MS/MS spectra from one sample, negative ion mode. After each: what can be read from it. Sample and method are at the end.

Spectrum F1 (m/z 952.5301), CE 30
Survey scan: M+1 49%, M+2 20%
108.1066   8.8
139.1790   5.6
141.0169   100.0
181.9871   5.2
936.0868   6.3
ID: Unknown. Observed at 357 s.

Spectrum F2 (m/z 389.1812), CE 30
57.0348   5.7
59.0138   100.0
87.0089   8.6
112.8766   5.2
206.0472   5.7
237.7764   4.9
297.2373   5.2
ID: Ion formula C18H29O9-; adduct and structure open. Observed at 357 s.
Peak assignments: 87.0089 C3H3O3-; 59.0138 C2H3O2-; 57.0348 C3H5O-

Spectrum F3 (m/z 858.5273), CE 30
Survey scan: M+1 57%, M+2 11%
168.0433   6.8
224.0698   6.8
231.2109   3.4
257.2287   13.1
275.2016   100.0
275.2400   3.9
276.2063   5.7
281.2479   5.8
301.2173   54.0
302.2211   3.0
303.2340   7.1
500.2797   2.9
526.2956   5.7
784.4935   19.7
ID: Head-group and chain ions give phosphatidylcholine: PC 18:4_20:5, C46H74NO8P, [M+CH3COO]-. Observed at 357 s.
Peak assignments: 784.4935 C45H71NO8P- (loss of C3H6O2); 301.2173 C20H29O2-; 281.2479 C18H33O2-; 275.2016 C18H27O2-; 224.0698 C7H15NO5P-; 168.0433 C4H11NO4P-

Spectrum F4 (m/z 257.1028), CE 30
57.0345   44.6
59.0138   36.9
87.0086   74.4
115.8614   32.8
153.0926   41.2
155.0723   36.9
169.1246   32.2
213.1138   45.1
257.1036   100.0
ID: Ion formula C12H17O6-; adduct and structure open. Observed at 357 s.
Peak assignments: 257.1036 precursor; 213.1138 C11H17O4- (loss of CO2); 153.0926 C9H13O2-; 87.0086 C3H3O3-; 59.0138 C2H3O2-; 57.0345 C3H5O-

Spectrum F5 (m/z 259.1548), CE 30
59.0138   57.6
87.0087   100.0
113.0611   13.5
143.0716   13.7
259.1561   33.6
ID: Ion formula C13H23O5-; adduct and structure open. Observed at 356 s.
Peak assignments: 259.1561 precursor; 143.0716 C7H11O3-; 113.0611 C6H9O2-; 87.0087 C3H3O3-; 59.0138 C2H3O2-

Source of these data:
Organism: Caenorhabditis elegans
MS platform: Thermo Orbitrap ID-X Tribrid
Study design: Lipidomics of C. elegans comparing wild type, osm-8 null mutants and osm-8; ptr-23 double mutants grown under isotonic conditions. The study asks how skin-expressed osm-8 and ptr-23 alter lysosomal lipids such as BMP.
Sample metadata: genotype: wild type; medium: NGM plates with OP50, 51 mM NaCl; time: day 1 adult; material: whole worms (day 1 adults); method: negative mode lipidomics, C18
Title: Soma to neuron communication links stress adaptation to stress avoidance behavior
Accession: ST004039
